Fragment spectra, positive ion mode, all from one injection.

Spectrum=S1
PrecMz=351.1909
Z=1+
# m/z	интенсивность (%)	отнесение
192.103	100.0	C11H14NO2+
132.082	45.3	C9H10N+
193.105	10.8
135.082	6.3
192.072	6.3
133.085	4.6
Interpretation: Likely formula C18H26N2O5 ([M+H]+, ion C18H27N2O5+). Confidence 0.92. Observed at 3.5 min.
Ranked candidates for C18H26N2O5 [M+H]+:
  CC(C)CC(NC(=O)C(Cc1ccccc1)NCCC(=O)O)C(=O)O 37%
  something else 63%

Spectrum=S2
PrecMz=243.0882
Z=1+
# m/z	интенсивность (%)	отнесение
216.077	100.0	C11H10N3O2+ (loss of HCN)
172.086	75.6
243.087	54.1	precursor
198.065	46.8	C11H8N3O+ (loss of CH3NO)
145.076	20.9	C9H9N2+ (loss of C3H2N2O2)
170.072	18.1	C10H8N3+ (loss of C2H3NO2)
217.078	15.6
173.092	10.8
199.070	10.8
190.098	7.9
130.064	7.0
218.085	6.8
200.079	6.4
131.089	6.1
227.058	5.5
225.075	5.3
198.028	4.9
219.097	4.9
121.094	4.1
Interpretation: Neutral formula C12H10N4O2 ([M+H]+); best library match lumichrome, SMILES Cc1cc2nc3[nH]c(=O)[nH]c(=O)c3nc2cc1C. Observed at 3.3 min.

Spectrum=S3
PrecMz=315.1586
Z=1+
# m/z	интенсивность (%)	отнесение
187.075	100.0	C12H11O2+
213.090	46.7	C14H13O2+
315.158	28.9	precursor
199.075	24.3	C13H11O2+
149.097	23.1	C10H13O+
171.081	14.4	C12H11O+
254.131	10.5	C17H18O2+•
211.147	9.0	C16H19+
253.193	8.8
147.080	7.8	C10H11O+
227.144	7.8	C16H19O+ (loss of C3H4O3)
197.131	7.6
188.080	7.5
209.131	5.6
109.102	5.3	C8H13+
143.085	5.1
271.206	5.0
123.117	5.0	C9H15+
149.064	5.0
187.110	4.9
251.143	4.9	C18H19O+ (loss of CH2O2 + H2O)
227.105	4.6
161.063	4.6
131.086	4.5	C10H11+
119.086	4.4	C9H11+
226.140	4.4
214.092	4.3
201.130	4.2
183.115	4.2
135.125	4.1
171.115	4.1
157.066	4.0	C11H9O+
Interpretation: Composition C19H23O4+; not identified further. Confidence 0.98. Observed at 4.7 min.

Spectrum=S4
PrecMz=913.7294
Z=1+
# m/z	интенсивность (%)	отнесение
191.179	100.0	C14H23+
439.356	92.9	C30H47O2+
411.361	83.0	C29H47O+
203.180	52.2	C15H23+
249.184	48.8	C16H25O2+
440.359	28.4
412.365	21.6
205.195	14.7	C15H25+
192.184	14.3
393.352	13.1	C29H45+
189.163	12.8	C14H21+
163.148	12.6	C12H19+
217.196	12.3	C16H25+
235.169	9.9	C15H23O2+
204.182	8.7
247.169	8.6	C16H23O2+
250.188	8.1
221.189	7.2
231.213	6.6
441.364	6.4
457.366	5.7
177.163	5.6	C13H21+
207.176	5.3
175.149	4.8	C13H19+
275.201	4.6	C18H27O2+
394.355	4.3
201.164	4.0	C15H21+
Interpretation: Composition C60H97O6+; not identified further. Confidence 0.96. Observed at 7.2 min.

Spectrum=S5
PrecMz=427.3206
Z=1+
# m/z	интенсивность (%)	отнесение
173.097	100.0	C12H13O+
191.106	69.5	C12H15O2+
267.175	50.9	C19H23O+
268.178	37.3
145.102	33.3	C11H13+
157.101	27.7	C12H13+
211.148	22.2	C16H19+
225.126	21.7
239.144	21.6	C17H19O+
121.098	21.3
392.302	19.9
255.175	19.5	C18H23O+
209.136	19.3
237.164	19.2	C18H21+
187.120	19.1
199.145	18.5
363.307	18.0	C27H39+ (loss of CH2O2 + H2O)
131.089	15.8
197.133	15.7	C15H17+
159.115	15.5
135.118	15.2
147.119	14.9
185.134	14.8	C14H17+
213.126	14.8
409.309	14.4	C28H41O2+ (loss of H2O)
171.119	14.3
175.114	14.2
169.102	14.0	C13H13+
183.119	13.7
173.132	13.1
265.169	13.0
195.120	12.9
223.149	12.4	C17H19+
266.170	12.3
285.187	12.3	C19H25O2+
201.123	11.8
Interpretation: Composition C28H43O3+; not identified further. Confidence 0.99. Observed at 7.1 min.

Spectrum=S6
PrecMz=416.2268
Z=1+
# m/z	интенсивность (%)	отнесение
216.124	100.0	C10H18NO4+
202.108	61.3	C9H16NO4+
159.065	28.1	C7H11O4+
217.125	17.2
123.118	14.2	C9H15+
416.230	12.0	precursor
248.109	11.5
99.045	8.3	C5H7O2+
102.092	7.9	C5H12NO+
228.125	7.8
242.140	7.5	C12H20NO4+
115.041	7.2
145.053	7.2
413.164	5.3
220.105	5.0
203.117	4.9
213.118	4.7
124.121	4.3
Interpretation: Likely formula C20H33NO8 ([M+H]+, ion C20H34NO8+). Confidence 0.95. Observed at 2.8 min.
Ranked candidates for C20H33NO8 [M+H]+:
  COC(=O)CCC(=O)OCCN1C(C)(C)CC(OC(=O)CCC(=O)O)CC1(C)C (in silico) 17%
  something else 83%

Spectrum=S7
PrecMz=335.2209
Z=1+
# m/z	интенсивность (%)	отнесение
253.195	100.0	C19H25+ (loss of CH6O4)
173.132	74.6	C13H17+
271.207	65.3	C19H27O+ (loss of CH2O2 + H2O)
197.133	47.1
147.119	44.7
211.150	44.3
171.117	41.2	C13H15+
159.117	40.4	C12H15+
299.201	33.2	C20H27O2+ (loss of 2 H2O)
161.132	31.7	C12H17+
289.217	29.9	C19H29O2+ (loss of CH2O2)
145.101	27.1	C11H13+
213.165	22.3	C16H21+
157.102	21.9	C12H13+
215.144	21.7	C15H19O+
254.198	20.7
119.087	19.1	C9H11+
183.118	18.9
243.211	17.4	C18H27+ (loss of C2H4O4)
175.150	17.0
131.087	16.9
187.147	16.5
143.086	16.4	C11H11+
121.101	16.1	C9H13+
133.102	16.0	C10H13+
185.136	15.9
105.072	13.5
169.100	13.5
198.136	11.7
135.118	11.0
109.101	10.7	C8H13+
201.127	9.7	C14H17O+
300.203	9.6
281.189	9.5	C20H25O+ (loss of 3 H2O)
272.211	9.4
107.085	9.0	C8H11+
Interpretation: Likely formula C20H30O4 ([M+H]+, ion C20H31O4+). Confidence 0.87. Observed at 4.5 min.

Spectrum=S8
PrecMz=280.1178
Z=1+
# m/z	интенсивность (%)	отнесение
178.050	100.0	C9H8NO3+
192.066	54.4	C10H10NO3+ (loss of C4H8O2)
234.112	29.6	C13H16NO3+ (loss of CH2O2)
179.054	8.0
193.070	7.4
166.051	7.4	C8H8NO3+
Interpretation: Likely formula C14H17NO5 ([M+H]+, ion C14H18NO5+). Confidence 1.00. Observed at 3.6 min.
Ranked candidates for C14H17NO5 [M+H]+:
  CC(C)CC(C(=O)O)N1Cc2c(O)cc(O)cc2C1=O (in silico) 22%
  something else 78%

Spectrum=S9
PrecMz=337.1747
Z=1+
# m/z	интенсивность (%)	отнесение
178.087	100.0	C10H12NO2+
132.081	79.7	C9H10N+
144.102	28.1	C7H14NO2+
179.090	16.4
192.065	12.2	C10H10NO3+
105.070	11.8	C8H9+
133.083	6.8
165.017	5.9
178.053	5.6
119.074	5.4
130.068	4.6
Interpretation: Likely formula C17H24N2O5 ([M+H]+, ion C17H25N2O5+). Confidence 0.97. Observed at 2.8 min.
Ranked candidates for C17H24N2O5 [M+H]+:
  CC(C)CC(NC(=O)C(Cc1ccccc1)NCC(=O)O)C(=O)O 49%
  CC(C)CC(NC(=O)CNC(Cc1ccccc1)C(=O)O)C(=O)O (in silico) 5%
  something else 46%

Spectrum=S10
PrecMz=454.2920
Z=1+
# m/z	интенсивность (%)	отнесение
313.274	100.0	C19H37O3+
282.279	25.6	C18H36NO+
314.275	24.0
155.010	5.7	C3H8O5P+
283.281	5.5
95.086	4.8	C7H11+
98.986	4.4
147.117	4.3	C11H15+
201.163	4.1
Interpretation: Level 3: LPE 16:0 | C21H44NO7P | [M+H]+. Observed at 6.0 min.

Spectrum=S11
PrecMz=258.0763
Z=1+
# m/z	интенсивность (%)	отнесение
258.076	100.0	precursor
240.066	42.0	C14H10NO3+ (loss of H2O)
213.055	36.6	C13H9O3+ (loss of CH3NO)
230.081	21.6	C13H12NO3+ (loss of CO)
137.023	20.7	C7H5O3+
215.058	15.6	C12H9NO3+•
212.070	15.0	C13H10NO2+ (loss of CH2O2)
216.063	12.3
123.045	12.3	C7H7O2+
198.057	11.1
148.045	10.3
202.102	10.0
184.073	9.0
241.063	8.3
231.085	8.2
120.044	7.0	C7H6NO+
239.057	6.8
164.037	6.6
123.121	6.5
149.027	6.5
102.093	6.4
150.031	6.2	C8H6O3+•
170.059	5.8	C11H8NO+ (loss of C3H4O3)
157.068	5.3
151.043	4.4
172.074	4.3
145.049	4.1
185.059	3.5
230.129	3.5
167.048	3.4
169.067	3.4
223.055	3.4
166.062	3.3
122.040	3.2
173.052	3.2
194.122	3.1
Interpretation: Likely formula C14H11NO4 ([M+H]+, ion C14H12NO4+). Confidence 0.95. Observed at 3.2 min.
Ranked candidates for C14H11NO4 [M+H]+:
  Clitocybin A, O=C1c2cc(O)cc(O)c2CN1c1ccc(O)cc1 14%
  something else 86%

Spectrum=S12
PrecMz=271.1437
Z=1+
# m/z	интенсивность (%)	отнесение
214.074	100.0	C12H10N2O2+•
271.144	29.1	precursor
215.079	26.1
199.051	6.2	C11H7N2O2+ (loss of C5H12)
Interpretation: Putatively Quinolactacin A (C16H18N2O2, [M+H]+): CCC(C)C1NC(=O)c2c1n(C)c1ccccc1c2=O. Observed at 3.3 min.

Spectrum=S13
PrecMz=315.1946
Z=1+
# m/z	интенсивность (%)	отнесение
187.112	100.0	C13H15O+
199.112	17.1	C14H15O+
213.127	17.0	C15H17O+
188.116	14.3
315.196	10.3	precursor
171.081	10.0	C12H11O+
227.142	10.0	C16H19O+ (loss of C4H8O2)
209.132	6.6
147.081	6.4	C10H11O+
145.067	6.1
131.087	5.5
157.064	5.1	C11H9O+
269.188	4.6
Interpretation: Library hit: 1,4a-dimethyl-9-oxo-7-propan-2-yl-3,4,10,10a-tetrahydro-2H-phenanthrene-1-carboxylic acid; C20H26O3; [M+H]+; CC(C)c1ccc2c(c1)C(=O)CC1C(C)(C(=O)O)CCCC21C. Observed at 5.8 min.

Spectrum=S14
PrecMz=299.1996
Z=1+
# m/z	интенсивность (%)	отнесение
145.101	100.0	C11H13+
299.200	43.6	precursor
146.104	23.4
161.133	23.3	C12H17+
143.086	20.6	C11H11+
147.120	16.0
209.150	16.0
140.142	15.8
173.131	15.1
255.208	14.8
171.114	13.3
199.143	12.2
284.181	11.5
285.174	9.9
131.091	9.7
235.169	9.0	C15H23O2+ (loss of C5H4)
128.065	8.8
251.171	8.3
95.087	8.2
159.117	7.9	C12H15+
99.042	7.7
185.127	7.7
121.102	7.6
148.009	7.6
129.061	7.5
270.278	7.1
215.186	6.8
223.151	6.8
133.106	6.7
243.061	6.6
257.106	6.5
257.260	6.5
265.072	6.4
275.180	6.4
107.087	6.0
142.101	6.0
Interpretation: Composition C20H27O2+; not identified further. Confidence 0.96. Observed at 5.3 min.

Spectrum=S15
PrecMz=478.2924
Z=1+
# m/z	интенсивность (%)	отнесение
337.272	100.0	C21H37O3+
338.278	14.7
306.274	10.2
121.103	9.2
95.089	8.9
109.104	8.6
161.132	8.6	C12H17+
175.146	8.5
135.113	8.3
367.272	7.8
163.144	7.4
307.291	6.0
133.102	5.8	C10H13+
167.144	5.8	C11H19O+
163.075	5.6	C10H11O2+
154.094	5.2
189.170	5.1
110.070	4.9
273.160	4.9
339.281	4.9
123.124	4.9
198.054	4.9	C5H13NO5P+
110.109	4.8
149.094	4.7
157.118	4.7
363.250	4.7
179.143	4.6	C12H19O+
305.258	4.6
379.290	4.6
449.058	4.6
290.213	4.5
176.113	4.4
211.019	4.3
174.132	4.2
263.239	4.2
259.066	4.1
Interpretation: Lipid: LPE 18:2 (C23H44NO7P, [M+H]+). Observed at 5.7 min.

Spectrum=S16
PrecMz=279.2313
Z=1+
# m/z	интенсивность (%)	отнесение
95.087	100.0	C7H11+
109.101	77.9	C8H13+
123.115	19.0
123.083	15.9
105.070	12.5	C8H9+
161.141	12.4
96.091	12.1
119.086	12.1	C9H11+
107.090	11.3
149.129	10.8
202.078	10.5
131.085	9.8	C10H11+
110.105	9.4
163.149	9.3	C12H19+
133.104	9.2
173.134	8.3
121.102	7.9	C9H13+
177.124	7.8
99.083	7.2
187.152	7.0
187.130	6.6
151.113	6.5
191.138	6.4
137.100	6.3
261.228	6.2
139.111	6.1	C9H15O+
218.205	6.0
133.067	5.7
233.216	5.6
146.104	5.5
165.133	5.5
224.165	5.5
125.094	5.4
135.115	5.2
214.181	5.2
107.069	5.1
Interpretation: Composition C18H31O2+; not identified further. Confidence 1.00. Observed at 7.1 min.

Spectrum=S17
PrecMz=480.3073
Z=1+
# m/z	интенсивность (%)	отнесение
339.289	100.0	C21H39O3+
340.291	22.7
308.296	14.4	C20H38NO+
95.087	6.5
309.299	6.1
265.258	5.2
155.009	4.6
Interpretation: lysophosphatidylethanolamine; LPE 18:1; C23H46NO7P; [M+H]+. Double-bond position and branching are not determined. Observed at 6.1 min.

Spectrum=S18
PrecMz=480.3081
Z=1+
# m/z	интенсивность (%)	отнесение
339.288	100.0
340.299	15.9
308.295	13.1	C20H38NO+
135.117	10.5	C10H15+
265.246	10.5
247.244	7.7
109.104	5.4
107.088	5.1
309.306	5.0
97.101	4.7	C7H13+
341.305	4.0
Interpretation: [M+H]+ of LPE 18:1, C23H46NO7P (rule-based lipid annotation). Observed at 6.0 min.

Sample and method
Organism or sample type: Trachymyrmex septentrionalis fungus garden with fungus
MS platform: maXis
Sample metadata: extract: dichloromethane-methanol 2:1; strain: JKS1884; method: C18 reverse phase, ESI positive, maXis Q-TOF; material: fungus garden
Title: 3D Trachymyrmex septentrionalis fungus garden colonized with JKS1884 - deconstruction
